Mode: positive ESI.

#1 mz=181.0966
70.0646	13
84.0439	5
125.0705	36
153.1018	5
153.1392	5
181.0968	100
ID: Ion formula C9H13N2O2+; adduct and structure open. Observed at 70 s.
Assigned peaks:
- 181.0968: C9H13N2O2+ (precursor)
- 153.1018: C8H13N2O+
- 125.0705: C6H9N2O+
- 84.0439: C4H6NO+
- 70.0646: C4H8N+

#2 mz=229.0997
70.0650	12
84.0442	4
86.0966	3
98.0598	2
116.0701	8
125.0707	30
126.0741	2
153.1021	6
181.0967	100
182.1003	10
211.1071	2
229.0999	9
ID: Ion formula C10H17N2O2S+; adduct and structure open. Observed at 68 s.
Assigned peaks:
- 229.0999: C10H17N2O2S+ (precursor)
- 181.0967: C9H13N2O2+
- 153.1021: C8H13N2O+
- 125.0707: C6H9N2O+
- 116.0701: C5H10NO2+
- 70.0650: C4H8N+

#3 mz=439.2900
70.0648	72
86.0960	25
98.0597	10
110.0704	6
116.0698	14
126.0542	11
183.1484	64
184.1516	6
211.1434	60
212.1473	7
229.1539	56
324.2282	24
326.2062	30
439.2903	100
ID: Likely formula C22H38N4O5 ([M+H]+, ion C22H39N4O5+). Observed at 69 s.
Structure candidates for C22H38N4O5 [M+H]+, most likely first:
- CC(C)CC(N)C(=O)N1CCCC1C(=O)N1CCCC1C(=O)NC(CC(C)C)C(=O)O: 0.04
- CCC(C)C(NC(=O)C1CCCN1C(=O)C1CCCN1C(=O)C(N)CC(C)C)C(=O)O (in silico): 0.04
- CCC(C)C(N)C(=O)N1CCCC1C(=O)N1CCCC1C(=O)NC(C(=O)O)C(C)CC (in silico): 0.03
- CCC(C)C(N)C(=O)N1CCCC1C(=O)N1CCCC1C(=O)NC(CC(C)C)C(=O)O (in silico): 0.03
- other: 0.86
Assigned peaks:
- 439.2903: C22H39N4O5+ (precursor)
- 326.2062: C16H28N3O4+
- 324.2282: C17H30N3O3+
- 126.0542: C6H8NO2+
- 116.0698: C5H10NO2+
- 110.0704: C5H8N3+
- 98.0597: C5H8NO+
- 86.0960: C5H12N+
- 70.0648: C4H8N+

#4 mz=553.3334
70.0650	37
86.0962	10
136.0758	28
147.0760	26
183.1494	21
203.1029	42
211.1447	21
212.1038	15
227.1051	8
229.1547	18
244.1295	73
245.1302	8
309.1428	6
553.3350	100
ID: Likely formula C26H44N6O7 ([M+H]+, ion C26H45N6O7+). Observed at 76 s.
Structure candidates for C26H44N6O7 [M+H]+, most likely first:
- CC(C)CC(N)C(=O)N1CCCC1C(=O)NC(C(=O)N1CCCC1C(=O)NC(CCC(N)=O)C(=O)O)C(C)C: 0.28
- CCC(C)C(N)C(=O)N1CCCC1C(=O)NC(C(=O)N1CCCC1C(=O)NC(CCC(N)=O)C(=O)O)C(C)C (in silico): 0.04
- other: 0.68
Assigned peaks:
- 553.3350: C26H45N6O7+ (precursor)
- 244.1295: C10H18N3O4+
- 227.1051: C13H13N3O+•
- 212.1038: C11H16O4+•
- 147.0760: C5H11N2O3+
- 136.0758: C8H10NO+
- 86.0962: C5H12N+
- 70.0650: C4H8N+

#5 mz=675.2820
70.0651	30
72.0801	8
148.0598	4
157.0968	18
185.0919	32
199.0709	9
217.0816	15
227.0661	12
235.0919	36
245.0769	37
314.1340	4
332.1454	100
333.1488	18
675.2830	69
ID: Ion formula C27H43N6O14+; adduct and structure open. Observed at 81 s.
Assigned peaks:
- 675.2830: C27H43N6O14+ (precursor)
- 332.1454: C13H22N3O7+
- 314.1340: C13H20N3O6+
- 235.0919: C8H15N2O6+
- 227.0661: C9H11N2O5+
- 217.0816: C8H13N2O5+
- 199.0709: C8H11N2O4+
- 185.0919: C8H13N2O3+
- 157.0968: C7H13N2O2+
- 148.0598: C5H10NO4+
- 72.0801: C4H10N+
- 70.0651: C4H8N+

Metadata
Sample origin: Burkholderia
MS platform: impact
Run details: strain: Burkholderia multivorans CF-2; extract: solid-phase extraction; medium: LB; time: 48 h
Dataset: Burkholderia trimethoprim LB
MassIVE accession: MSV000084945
